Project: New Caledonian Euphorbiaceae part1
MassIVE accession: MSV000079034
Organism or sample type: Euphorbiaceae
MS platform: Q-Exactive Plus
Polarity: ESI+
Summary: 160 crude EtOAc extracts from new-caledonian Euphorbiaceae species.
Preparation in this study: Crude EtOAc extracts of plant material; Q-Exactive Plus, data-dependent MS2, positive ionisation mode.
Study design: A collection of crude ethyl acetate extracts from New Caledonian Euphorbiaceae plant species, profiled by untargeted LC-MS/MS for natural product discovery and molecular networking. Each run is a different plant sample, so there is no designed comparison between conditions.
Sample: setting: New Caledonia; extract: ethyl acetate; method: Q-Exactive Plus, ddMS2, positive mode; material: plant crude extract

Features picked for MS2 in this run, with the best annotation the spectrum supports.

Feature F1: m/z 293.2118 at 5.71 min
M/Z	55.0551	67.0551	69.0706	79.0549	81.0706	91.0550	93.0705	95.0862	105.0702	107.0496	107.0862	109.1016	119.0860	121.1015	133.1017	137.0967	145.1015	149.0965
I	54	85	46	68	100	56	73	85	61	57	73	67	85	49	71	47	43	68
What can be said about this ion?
Lipid FA 18:3;O2 (C18H30O4, [M+H-H2O]+), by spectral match. The places of the oxygens and of any double bond are not determined. Compound class: fatty acid.
Peaks:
  55.0551 C4H7+
  67.0551 C5H7+
  69.0706 C5H9+
  79.0549 C6H7+
  81.0706 C6H9+
  91.0550 C7H7+
  93.0705 C7H9+
  95.0862 C7H11+ (C11H18O3 lost)
  105.0702 C8H9+ (C10H20O3 lost)
  107.0496 C7H7O+ (C11H22O2 lost)
  107.0862 C8H11+ (C10H18O3 lost)
  109.1016 C8H13+ (C10H16O3 lost)
  119.0860 C9H11+ (C9H18O3 lost)
  137.0967 C9H13O+ (C9H16O2 lost)
  145.1015 C11H13+ (C7H16O3 lost)
  149.0965 C10H13O+ (C8H16O2 lost)

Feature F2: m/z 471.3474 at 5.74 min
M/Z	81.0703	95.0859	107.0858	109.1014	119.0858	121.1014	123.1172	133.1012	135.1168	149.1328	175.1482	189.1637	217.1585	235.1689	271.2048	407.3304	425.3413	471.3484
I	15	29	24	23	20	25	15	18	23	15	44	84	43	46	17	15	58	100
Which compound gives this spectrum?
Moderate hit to enoxolone, CC1(C(=O)O)CCC2(C)CCC3(C)C(=CC(=O)C4C5(C)CCC(O)C(C)(C)C5CCC43C)C2C1; C30H46O4 as [M+H]+. The formula is firmer than the structure. Could also be CC1(C(=O)O)CCC2(C)CCC3(C)C(=C2C1)CC(=O)C1C2(C)CCC(O)C(C)(C)C2CCC13C. Compound class: Lipids and lipid-like molecules / Prenol lipids.
Peaks:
  81.0703 C6H9+
  95.0859 C7H11+
  107.0858 C8H11+
  109.1014 C8H13+
  119.0858 C9H11+
  123.1172 C9H15+
  149.1328 C11H17+
  175.1482 C13H19+
  189.1637 C14H21+
  217.1585 C15H21O+
  235.1689 C15H23O2+
  407.3304 C29H43O+ (CH2O2 + H2O lost)
  425.3413 C29H45O2+ (CH2O2 lost)
  471.3484 C30H47O4+ (precursor)

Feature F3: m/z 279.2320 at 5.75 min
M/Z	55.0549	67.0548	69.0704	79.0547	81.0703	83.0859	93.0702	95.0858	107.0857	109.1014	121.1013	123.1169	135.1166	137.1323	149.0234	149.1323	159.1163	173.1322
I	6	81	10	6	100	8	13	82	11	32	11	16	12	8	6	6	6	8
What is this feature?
C18H32O3, seen as [M+H-H2O]+: FA 18:2;O. The places of the oxygens and of any double bond are not determined.
Peaks:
  55.0549 C4H7+
  67.0548 C5H7+
  69.0704 C5H9+
  79.0547 C6H7+
  81.0703 C6H9+ (C12H22O2 lost)
  83.0859 C6H11+ (C12H20O2 lost)
  93.0702 C7H9+ (C11H22O2 lost)
  95.0858 C7H11+ (C11H20O2 lost)
  107.0857 C8H11+ (C10H20O2 lost)
  109.1014 C8H13+ (C10H18O2 lost)
  123.1169 C9H15+ (C9H16O2 lost)
  137.1323 C10H17+ (C8H14O2 lost)
  149.1323 C11H17+ (C7H14O2 lost)

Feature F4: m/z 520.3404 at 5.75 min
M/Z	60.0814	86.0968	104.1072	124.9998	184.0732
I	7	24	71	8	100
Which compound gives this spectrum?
LPC 18:2, C26H50NO7P, [M+H]+; lysophosphatidylcholine by its class-specific fragments.
Peaks:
  60.0814 C3H10N+
  86.0968 C5H12N+
  104.1072 C5H14NO+
  124.9998 C2H6O4P+
  184.0732 C5H15NO4P+

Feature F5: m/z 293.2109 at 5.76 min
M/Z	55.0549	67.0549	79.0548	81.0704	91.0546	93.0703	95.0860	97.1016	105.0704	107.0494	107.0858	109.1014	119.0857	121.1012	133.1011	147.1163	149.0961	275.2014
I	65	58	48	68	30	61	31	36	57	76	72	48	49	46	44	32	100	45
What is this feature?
FA 18:3;O2, C18H30O4, [M+H-H2O]+ (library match). The places of the oxygens and of any double bond are not determined. Belongs to fatty acid.
Peaks:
  55.0549 C4H7+
  67.0549 C5H7+
  79.0548 C6H7+
  81.0704 C6H9+
  91.0546 C7H7+
  93.0703 C7H9+
  95.0860 C7H11+ (C11H18O3 lost)
  97.1016 C7H13+ (C11H16O3 lost)
  105.0704 C8H9+ (C10H20O3 lost)
  107.0494 C7H7O+ (C11H22O2 lost)
  107.0858 C8H11+ (C10H18O3 lost)
  109.1014 C8H13+ (C10H16O3 lost)
  119.0857 C9H11+ (C9H18O3 lost)
  147.1163 C11H15+ (C7H14O3 lost)
  149.0961 C10H13O+ (C8H16O2 lost)
  275.2014 C18H27O2+ (H2O lost)

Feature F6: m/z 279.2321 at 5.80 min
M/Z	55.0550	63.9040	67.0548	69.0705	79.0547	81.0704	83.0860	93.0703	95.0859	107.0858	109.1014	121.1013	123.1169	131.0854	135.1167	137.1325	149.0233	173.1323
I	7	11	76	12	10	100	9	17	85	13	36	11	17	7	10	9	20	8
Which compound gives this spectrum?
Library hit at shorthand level: FA 18:2;O | C18H32O3 | [M+H-H2O]+.
Peaks:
  55.0550 C4H7+
  67.0548 C5H7+
  69.0705 C5H9+
  79.0547 C6H7+
  81.0704 C6H9+ (C12H22O2 lost)
  83.0860 C6H11+ (C12H20O2 lost)
  93.0703 C7H9+ (C11H22O2 lost)
  95.0859 C7H11+ (C11H20O2 lost)
  107.0858 C8H11+ (C10H20O2 lost)
  109.1014 C8H13+ (C10H18O2 lost)
  123.1169 C9H15+ (C9H16O2 lost)
  131.0854 C10H11+ (C8H20O2 lost)
  137.1325 C10H17+ (C8H14O2 lost)

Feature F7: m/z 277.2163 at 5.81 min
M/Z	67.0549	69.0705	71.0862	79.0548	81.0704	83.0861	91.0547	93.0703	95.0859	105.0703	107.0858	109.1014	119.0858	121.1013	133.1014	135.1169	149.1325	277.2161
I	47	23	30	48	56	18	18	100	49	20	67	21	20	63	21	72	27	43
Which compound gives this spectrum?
Lipid FA 18:4 (C18H28O2, [M+H]+), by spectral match.
Peaks:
  67.0549 C5H7+
  69.0705 C5H9+
  71.0862 C5H11+
  79.0548 C6H7+ (C12H22O2 lost)
  81.0704 C6H9+ (C12H20O2 lost)
  83.0861 C6H11+ (C12H18O2 lost)
  91.0547 C7H7+ (C11H22O2 lost)
  93.0703 C7H9+ (C11H20O2 lost)
  95.0859 C7H11+ (C11H18O2 lost)
  105.0703 C8H9+ (C10H20O2 lost)
  107.0858 C8H11+ (C10H18O2 lost)
  109.1014 C8H13+ (C10H16O2 lost)
  119.0858 C9H11+ (C9H18O2 lost)
  149.1325 C11H17+ (C7H12O2 lost)
  277.2161 C18H29O2+ (precursor)

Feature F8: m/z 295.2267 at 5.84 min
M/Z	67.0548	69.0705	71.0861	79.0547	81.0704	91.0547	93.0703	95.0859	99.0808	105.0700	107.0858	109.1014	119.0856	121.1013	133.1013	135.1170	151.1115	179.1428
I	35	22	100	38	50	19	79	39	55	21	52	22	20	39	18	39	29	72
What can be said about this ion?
FA 18:3;O, C18H30O3, [M+H]+ (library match). Compound class: fatty acid.
Peaks:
  67.0548 C5H7+
  69.0705 C5H9+
  71.0861 C5H11+
  79.0547 C6H7+
  81.0704 C6H9+
  91.0547 C7H7+
  93.0703 C7H9+
  95.0859 C7H11+
  99.0808 C6H11O+ (C12H20O2 lost)
  105.0700 C8H9+ (C10H22O3 lost)
  107.0858 C8H11+ (C10H20O3 lost)
  109.1014 C8H13+ (C10H18O3 lost)
  119.0856 C9H11+ (C9H20O3 lost)
  151.1115 C10H15O+ (C8H16O2 lost)
  179.1428 C12H19O+ (C6H12O2 lost)

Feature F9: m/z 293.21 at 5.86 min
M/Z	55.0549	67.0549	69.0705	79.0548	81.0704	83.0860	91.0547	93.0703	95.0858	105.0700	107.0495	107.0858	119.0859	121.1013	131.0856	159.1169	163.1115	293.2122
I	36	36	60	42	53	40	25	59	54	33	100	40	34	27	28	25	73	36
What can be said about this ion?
[M+H-H2O]+ of FA 18:3;O2, C18H30O4; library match, given at the level the spectrum supports.
Peaks:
  55.0549 C4H7+
  67.0549 C5H7+
  69.0705 C5H9+
  79.0548 C6H7+
  81.0704 C6H9+
  83.0860 C6H11+
  91.0547 C7H7+
  93.0703 C7H9+
  95.0858 C7H11+ (C11H18O3 lost)
  105.0700 C8H9+ (C10H20O3 lost)
  107.0495 C7H7O+ (C11H22O2 lost)
  107.0858 C8H11+ (C10H18O3 lost)
  119.0859 C9H11+ (C9H18O3 lost)
  131.0856 C10H11+ (C8H18O3 lost)
  159.1169 C12H15+ (C6H14O3 lost)
  163.1115 C11H15O+ (C7H14O2 lost)
  293.2122 C18H29O3+ (precursor)

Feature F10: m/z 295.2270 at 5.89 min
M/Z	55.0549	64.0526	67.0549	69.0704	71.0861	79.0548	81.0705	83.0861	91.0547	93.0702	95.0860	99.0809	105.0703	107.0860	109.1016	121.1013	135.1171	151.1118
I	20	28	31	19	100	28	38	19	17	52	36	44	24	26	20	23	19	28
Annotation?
[M+H]+ of FA 18:3;O, C18H30O3; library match, given at the level the spectrum supports. Belongs to fatty acid.
Peaks:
  55.0549 C4H7+
  67.0549 C5H7+
  69.0704 C5H9+
  71.0861 C5H11+
  79.0548 C6H7+
  81.0705 C6H9+
  83.0861 C6H11+
  91.0547 C7H7+
  93.0702 C7H9+
  95.0860 C7H11+
  99.0809 C6H11O+ (C12H20O2 lost)
  105.0703 C8H9+ (C10H22O3 lost)
  107.0860 C8H11+ (C10H20O3 lost)
  109.1016 C8H13+ (C10H18O3 lost)
  151.1118 C10H15O+ (C8H16O2 lost)

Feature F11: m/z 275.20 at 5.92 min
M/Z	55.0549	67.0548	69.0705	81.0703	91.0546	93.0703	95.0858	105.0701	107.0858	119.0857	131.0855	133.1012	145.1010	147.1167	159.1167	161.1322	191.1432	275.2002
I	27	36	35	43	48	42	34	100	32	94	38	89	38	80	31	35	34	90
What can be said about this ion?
[M+H-H2O]+ of FA 18:4;O, C18H28O3; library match, given at the level the spectrum supports. Belongs to fatty acid.
Peaks:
  55.0549 C4H7+
  67.0548 C5H7+
  69.0705 C5H9+
  81.0703 C6H9+ (C12H18O2 lost)
  91.0546 C7H7+ (C11H20O2 lost)
  93.0703 C7H9+ (C11H18O2 lost)
  95.0858 C7H11+ (C11H16O2 lost)
  105.0701 C8H9+ (C10H18O2 lost)
  107.0858 C8H11+ (C10H16O2 lost)
  119.0857 C9H11+ (C9H16O2 lost)
  131.0855 C10H11+ (C8H16O2 lost)
  145.1010 C11H13+ (C7H14O2 lost)
  147.1167 C11H15+ (C7H12O2 lost)
  159.1167 C12H15+ (C6H12O2 lost)
  161.1322 C12H17+ (C6H10O2 lost)
  275.2002 C18H27O2+ (precursor)

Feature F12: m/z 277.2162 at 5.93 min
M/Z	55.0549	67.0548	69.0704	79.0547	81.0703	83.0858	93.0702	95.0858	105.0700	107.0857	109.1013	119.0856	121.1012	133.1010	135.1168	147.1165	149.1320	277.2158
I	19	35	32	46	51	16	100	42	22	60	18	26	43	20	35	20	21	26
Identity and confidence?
Lipid FA 18:4 (C18H28O2, [M+H]+), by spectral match. Class: fatty acid.
Peaks:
  55.0549 C4H7+
  67.0548 C5H7+
  69.0704 C5H9+
  79.0547 C6H7+ (C12H22O2 lost)
  81.0703 C6H9+ (C12H20O2 lost)
  83.0858 C6H11+ (C12H18O2 lost)
  93.0702 C7H9+ (C11H20O2 lost)
  95.0858 C7H11+ (C11H18O2 lost)
  105.0700 C8H9+ (C10H20O2 lost)
  107.0857 C8H11+ (C10H18O2 lost)
  109.1013 C8H13+ (C10H16O2 lost)
  119.0856 C9H11+ (C9H18O2 lost)
  147.1165 C11H15+ (C7H14O2 lost)
  149.1320 C11H17+ (C7H12O2 lost)
  277.2158 C18H29O2+ (precursor)

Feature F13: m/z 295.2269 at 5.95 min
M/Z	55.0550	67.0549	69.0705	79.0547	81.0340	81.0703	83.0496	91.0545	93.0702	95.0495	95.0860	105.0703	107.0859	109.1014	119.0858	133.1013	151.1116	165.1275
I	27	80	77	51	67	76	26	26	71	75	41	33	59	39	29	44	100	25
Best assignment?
FA 18:3;O, C18H30O3, [M+H]+ (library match).
Peaks:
  55.0550 C4H7+
  67.0549 C5H7+
  69.0705 C5H9+
  79.0547 C6H7+
  81.0340 C5H5O+
  81.0703 C6H9+
  83.0496 C5H7O+
  91.0545 C7H7+
  93.0702 C7H9+
  95.0495 C6H7O+
  95.0860 C7H11+
  105.0703 C8H9+ (C10H22O3 lost)
  107.0859 C8H11+ (C10H20O3 lost)
  109.1014 C8H13+ (C10H18O3 lost)
  119.0858 C9H11+ (C9H20O3 lost)
  151.1116 C10H15O+ (C8H16O2 lost)
  165.1275 C11H17O+ (C7H14O2 lost)

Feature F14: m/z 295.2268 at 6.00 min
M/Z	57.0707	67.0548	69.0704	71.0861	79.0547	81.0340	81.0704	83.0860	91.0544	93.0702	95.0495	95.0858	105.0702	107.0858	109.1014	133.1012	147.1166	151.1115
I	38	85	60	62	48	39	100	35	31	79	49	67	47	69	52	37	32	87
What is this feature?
Lipid FA 18:3;O (C18H30O3, [M+H]+), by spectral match. The places of the oxygens and of any double bond are not determined. Belongs to fatty acid.
Peaks:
  57.0707 C4H9+
  67.0548 C5H7+
  69.0704 C5H9+
  71.0861 C5H11+
  79.0547 C6H7+
  81.0340 C5H5O+
  81.0704 C6H9+
  83.0860 C6H11+
  91.0544 C7H7+
  93.0702 C7H9+
  95.0495 C6H7O+
  95.0858 C7H11+
  105.0702 C8H9+ (C10H22O3 lost)
  107.0858 C8H11+ (C10H20O3 lost)
  109.1014 C8H13+ (C10H18O3 lost)
  147.1166 C11H15+ (C7H16O3 lost)
  151.1115 C10H15O+ (C8H16O2 lost)

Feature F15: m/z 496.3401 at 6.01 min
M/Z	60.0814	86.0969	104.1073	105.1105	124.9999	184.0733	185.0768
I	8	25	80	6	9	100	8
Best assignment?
Level 3: LPC 16:0 | C24H50NO7P | [M+H]+.
Peaks:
  60.0814 C3H10N+
  86.0969 C5H12N+
  104.1073 C5H14NO+
  124.9999 C2H6O4P+
  184.0733 C5H15NO4P+

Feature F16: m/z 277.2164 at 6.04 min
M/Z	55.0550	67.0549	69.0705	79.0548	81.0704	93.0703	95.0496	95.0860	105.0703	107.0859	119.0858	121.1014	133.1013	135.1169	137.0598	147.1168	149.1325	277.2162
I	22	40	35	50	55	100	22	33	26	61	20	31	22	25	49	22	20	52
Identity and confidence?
C18H28O2, seen as [M+H]+: FA 18:4.
Peaks:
  55.0550 C4H7+
  67.0549 C5H7+
  69.0705 C5H9+
  79.0548 C6H7+ (C12H22O2 lost)
  81.0704 C6H9+ (C12H20O2 lost)
  93.0703 C7H9+ (C11H20O2 lost)
  95.0496 C6H7O+ (C12H22O lost)
  95.0860 C7H11+ (C11H18O2 lost)
  105.0703 C8H9+ (C10H20O2 lost)
  107.0859 C8H11+ (C10H18O2 lost)
  119.0858 C9H11+ (C9H18O2 lost)
  147.1168 C11H15+ (C7H14O2 lost)
  149.1325 C11H17+ (C7H12O2 lost)
  277.2162 C18H29O2+ (precursor)

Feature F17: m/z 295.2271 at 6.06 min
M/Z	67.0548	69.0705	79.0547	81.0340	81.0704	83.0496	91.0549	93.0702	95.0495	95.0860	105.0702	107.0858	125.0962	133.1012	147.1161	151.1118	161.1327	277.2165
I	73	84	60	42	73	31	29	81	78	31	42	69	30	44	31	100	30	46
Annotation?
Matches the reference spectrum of FA 18:3;O: C18H30O3, ion [M+H]+. The places of the oxygens and of any double bond are not determined. Class: fatty acid.
Peaks:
  67.0548 C5H7+
  69.0705 C5H9+
  79.0547 C6H7+
  81.0340 C5H5O+
  81.0704 C6H9+
  83.0496 C5H7O+
  91.0549 C7H7+
  93.0702 C7H9+
  95.0495 C6H7O+
  95.0860 C7H11+
  105.0702 C8H9+ (C10H22O3 lost)
  107.0858 C8H11+ (C10H20O3 lost)
  125.0962 C8H13O+ (C10H18O2 lost)
  147.1161 C11H15+ (C7H16O3 lost)
  151.1118 C10H15O+ (C8H16O2 lost)
  161.1327 C12H17+ (C6H14O3 lost)
  277.2165 C18H29O2+ (H2O lost)

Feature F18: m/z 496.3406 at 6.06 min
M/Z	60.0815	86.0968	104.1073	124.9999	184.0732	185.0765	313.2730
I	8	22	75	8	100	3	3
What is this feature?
Lipid: LPC 16:0 (C24H50NO7P, [M+H]+).
Peaks:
  60.0815 C3H10N+
  86.0968 C5H12N+
  104.1073 C5H14NO+
  124.9999 C2H6O4P+
  184.0732 C5H15NO4P+

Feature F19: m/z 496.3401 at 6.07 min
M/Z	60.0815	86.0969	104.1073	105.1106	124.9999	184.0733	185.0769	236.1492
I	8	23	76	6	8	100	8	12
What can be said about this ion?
[M+H]+ of LPC 16:0, C24H50NO7P (rule-based lipid annotation).
Peaks:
  60.0815 C3H10N+
  86.0969 C5H12N+
  104.1073 C5H14NO+
  124.9999 C2H6O4P+
  184.0733 C5H15NO4P+

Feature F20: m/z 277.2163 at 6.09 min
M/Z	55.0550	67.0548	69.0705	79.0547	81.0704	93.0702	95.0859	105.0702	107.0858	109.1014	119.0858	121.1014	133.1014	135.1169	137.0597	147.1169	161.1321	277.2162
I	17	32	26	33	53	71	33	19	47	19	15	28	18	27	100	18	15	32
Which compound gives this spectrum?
Best formula C18H28O2 as [M+H]+; not identified further. Co-elutes with F17, which gives this ion as a fragment: possibly formed in the source.
Peaks:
  55.0550 C4H7+
  67.0548 C5H7+
  69.0705 C5H9+
  79.0547 C6H7+ (C12H22O2 lost)
  81.0704 C6H9+ (C12H20O2 lost)
  93.0702 C7H9+ (C11H20O2 lost)
  95.0859 C7H11+ (C11H18O2 lost)
  105.0702 C8H9+ (C10H20O2 lost)
  107.0858 C8H11+ (C10H18O2 lost)
  109.1014 C8H13+ (C10H16O2 lost)
  119.0858 C9H11+ (C9H18O2 lost)
  137.0597 C8H9O2+ (C10H20 lost)
  147.1169 C11H15+ (C7H14O2 lost)
  161.1321 C12H17+ (C6H12O2 lost)
  277.2162 C18H29O2+ (precursor)

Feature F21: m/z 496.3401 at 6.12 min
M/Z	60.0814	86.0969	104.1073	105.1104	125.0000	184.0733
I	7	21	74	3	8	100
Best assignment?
LPC 16:0, C24H50NO7P, [M+H]+; lysophosphatidylcholine by its class-specific fragments. Branching and the place of the chain on the backbone are not determined.
Peaks:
  60.0814 C3H10N+
  86.0969 C5H12N+
  104.1073 C5H14NO+
  125.0000 C2H6O4P+
  184.0733 C5H15NO4P+

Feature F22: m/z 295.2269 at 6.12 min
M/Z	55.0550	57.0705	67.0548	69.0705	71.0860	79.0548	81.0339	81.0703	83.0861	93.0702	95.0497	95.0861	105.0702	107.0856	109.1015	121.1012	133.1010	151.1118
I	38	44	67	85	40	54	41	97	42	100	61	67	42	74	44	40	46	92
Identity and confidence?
[M+H]+ of FA 18:3;O, C18H30O3; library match, given at the level the spectrum supports. Belongs to fatty acid.
Peaks:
  55.0550 C4H7+
  57.0705 C4H9+
  67.0548 C5H7+
  69.0705 C5H9+
  71.0860 C5H11+
  79.0548 C6H7+
  81.0339 C5H5O+
  81.0703 C6H9+
  83.0861 C6H11+
  93.0702 C7H9+
  95.0497 C6H7O+
  95.0861 C7H11+
  105.0702 C8H9+ (C10H22O3 lost)
  107.0856 C8H11+ (C10H20O3 lost)
  109.1015 C8H13+ (C10H18O3 lost)
  151.1118 C10H15O+ (C8H16O2 lost)

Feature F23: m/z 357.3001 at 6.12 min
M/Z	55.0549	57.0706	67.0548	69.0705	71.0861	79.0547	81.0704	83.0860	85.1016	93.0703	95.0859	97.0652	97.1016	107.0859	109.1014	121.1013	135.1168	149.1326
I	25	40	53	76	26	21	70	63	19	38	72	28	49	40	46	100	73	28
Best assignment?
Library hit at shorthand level: MG 18:1 | C21H40O4 | [M+H]+.
Peaks:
  55.0549 C4H7+
  57.0706 C4H9+
  67.0548 C5H7+
  69.0705 C5H9+
  71.0861 C5H11+
  79.0547 C6H7+
  81.0704 C6H9+
  83.0860 C6H11+
  85.1016 C6H13+
  93.0703 C7H9+
  95.0859 C7H11+
  97.0652 C6H9O+
  97.1016 C7H13+
  107.0859 C8H11+
  109.1014 C8H13+
  149.1326 C11H17+

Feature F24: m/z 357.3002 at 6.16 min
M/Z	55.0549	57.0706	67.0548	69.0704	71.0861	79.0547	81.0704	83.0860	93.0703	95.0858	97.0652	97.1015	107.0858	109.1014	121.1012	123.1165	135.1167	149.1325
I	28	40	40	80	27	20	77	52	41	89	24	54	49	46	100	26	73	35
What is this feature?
MG 18:1, C21H40O4, [M+H]+ (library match). (monoacylglycerol).
Peaks:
  55.0549 C4H7+
  57.0706 C4H9+
  67.0548 C5H7+
  69.0704 C5H9+
  71.0861 C5H11+
  79.0547 C6H7+
  81.0704 C6H9+
  83.0860 C6H11+
  93.0703 C7H9+
  95.0858 C7H11+
  97.0652 C6H9O+
  97.1015 C7H13+
  107.0858 C8H11+
  109.1014 C8H13+
  123.1165 C9H15+
  149.1325 C11H17+

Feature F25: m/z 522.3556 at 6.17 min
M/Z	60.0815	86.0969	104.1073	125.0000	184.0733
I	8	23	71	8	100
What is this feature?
[M+H]+ of LPC 18:1, C26H52NO7P (rule-based lipid annotation).
Peaks:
  60.0815 C3H10N+
  86.0969 C5H12N+
  104.1073 C5H14NO+
  125.0000 C2H6O4P+
  184.0733 C5H15NO4P+

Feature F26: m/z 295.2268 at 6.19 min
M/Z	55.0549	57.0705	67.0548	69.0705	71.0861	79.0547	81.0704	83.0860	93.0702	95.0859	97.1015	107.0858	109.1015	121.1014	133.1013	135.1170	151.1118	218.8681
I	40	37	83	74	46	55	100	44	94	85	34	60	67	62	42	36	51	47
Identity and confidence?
[M+H]+ of FA 18:3;O, C18H30O3; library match, given at the level the spectrum supports. Class: fatty acid.
Peaks:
  55.0549 C4H7+
  57.0705 C4H9+
  67.0548 C5H7+
  69.0705 C5H9+
  71.0861 C5H11+
  79.0547 C6H7+
  81.0704 C6H9+
  83.0860 C6H11+
  93.0702 C7H9+
  95.0859 C7H11+
  97.1015 C7H13+ (C11H18O3 lost)
  107.0858 C8H11+ (C10H20O3 lost)
  109.1015 C8H13+ (C10H18O3 lost)
  151.1118 C10H15O+ (C8H16O2 lost)

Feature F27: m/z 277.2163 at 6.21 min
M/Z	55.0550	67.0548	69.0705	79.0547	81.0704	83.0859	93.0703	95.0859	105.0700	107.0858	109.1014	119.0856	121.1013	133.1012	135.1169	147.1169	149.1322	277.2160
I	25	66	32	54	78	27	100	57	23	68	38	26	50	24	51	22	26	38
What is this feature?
[M+H]+ of FA 18:4, C18H28O2; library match, given at the level the spectrum supports. Double-bond position and branching are not determined.
Peaks:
  55.0550 C4H7+
  67.0548 C5H7+
  69.0705 C5H9+
  79.0547 C6H7+ (C12H22O2 lost)
  81.0704 C6H9+ (C12H20O2 lost)
  83.0859 C6H11+ (C12H18O2 lost)
  93.0703 C7H9+ (C11H20O2 lost)
  95.0859 C7H11+ (C11H18O2 lost)
  105.0700 C8H9+ (C10H20O2 lost)
  107.0858 C8H11+ (C10H18O2 lost)
  109.1014 C8H13+ (C10H16O2 lost)
  119.0856 C9H11+ (C9H18O2 lost)
  147.1169 C11H15+ (C7H14O2 lost)
  149.1322 C11H17+ (C7H12O2 lost)
  277.2160 C18H29O2+ (precursor)

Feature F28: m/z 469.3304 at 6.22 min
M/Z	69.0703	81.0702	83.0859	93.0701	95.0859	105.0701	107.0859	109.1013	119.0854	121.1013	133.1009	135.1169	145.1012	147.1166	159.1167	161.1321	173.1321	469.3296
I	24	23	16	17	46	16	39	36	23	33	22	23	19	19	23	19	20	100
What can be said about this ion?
[M+H]+ of C30H44O4; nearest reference CC1(C(=O)O)CCC2(C)CCC3(C)C(=C2C1)CC(=O)C1C2(C)CCC(=O)C(C)(C)C2CCC13C, or a close isomer.
Peaks:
  69.0703 C5H9+
  81.0702 C6H9+
  93.0701 C7H9+
  95.0859 C7H11+
  105.0701 C8H9+
  107.0859 C8H11+
  109.1013 C8H13+
  119.0854 C9H11+
  145.1012 C11H13+
  147.1166 C11H15+
  159.1167 C12H15+
  161.1321 C12H17+
  173.1321 C13H17+
  469.3296 C30H45O4+ (precursor)

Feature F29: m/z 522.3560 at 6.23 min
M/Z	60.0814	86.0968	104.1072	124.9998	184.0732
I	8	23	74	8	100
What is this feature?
Fragments are those of a lysophosphatidylcholine. Mass fits LPC 18:1, C26H52NO7P, as [M+H]+.
Peaks:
  60.0814 C3H10N+
  86.0968 C5H12N+
  104.1072 C5H14NO+
  124.9998 C2H6O4P+
  184.0732 C5H15NO4P+
